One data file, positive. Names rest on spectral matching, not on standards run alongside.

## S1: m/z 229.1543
Large | 86.0972 [C5H12N+], 116.0709 [C5H10NO2+], 121.0667, 229.1527 [precursor]
Small | 84.0798 [C5H10N+], 87.0984, 101.9632, 103.0538 [C8H7+], 105.0366, 109.0657 [C7H9O+], 115.9458, 130.0430, 163.9403, 167.0592, 181.9585, 182.9507, 188.9838, 199.0633, 205.0082, 206.9414, 207.0265, 212.9967, 214.0421, 218.0436
ID: C11H21N2O3+; most likely C11H20N2O3 as [M+H]+. No structure assigned. Likely class: Carboxylic acids and derivatives. Retention 50 s.
Chance of each structure for C11H20N2O3 [M+H]+: 0.10 H-Ile-Pro-OH, CCC(C)C(N)C(=O)N1CCCC1C(=O)O; 0.08 Leucylproline, CC(C)CC(N)C(=O)N1CCCC1C(=O)O; 0.82 other

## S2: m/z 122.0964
Large | 105.0696 [C8H9+], 122.0978 [precursor]
Small | 79.0556, 103.0551, 106.0760
ID: Composition C8H12N+; not identified further. Likely class: Benzene and substituted derivatives. Retention 44 s.

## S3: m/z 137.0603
Large | 91.0545 [C7H7+ benzyl/tropylium], 119.0480 [C8H7O+], 137.0612 [precursor]
Small | 77.0362, 81.0710 [C6H9+], 90.0165, 90.9944, 95.0078, 95.0507, 107.0525, 109.0632, 120.0594, 121.0613, 126.0152
ID: Neutral formula C8H8O2 ([M+H]+); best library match Phenylacetic acid, SMILES c1cccc(CC(=O)O)c1. (Benzenoids > Benzene and substituted derivatives). Retention 55 s.

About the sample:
Sample origin: Homo sapiens
MS platform: impact
Study design: Fecal metabolomics of healthy rural infants sampled repeatedly over a series of study visits in a legume supplementation study. The design supports comparing metabolite profiles across study days within the same infants.
Preparation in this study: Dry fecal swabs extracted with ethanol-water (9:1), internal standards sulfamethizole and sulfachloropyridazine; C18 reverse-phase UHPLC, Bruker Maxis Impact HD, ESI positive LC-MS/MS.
Sample metadata: time: day 24; extract: ethanol-water (9:1); clinical group: healthy; material: feces; method: C18 reverse phase, ESI positive, Maxis Impact HD
Dataset: Malawi Legume Study
Tags: Stool, metabolomics
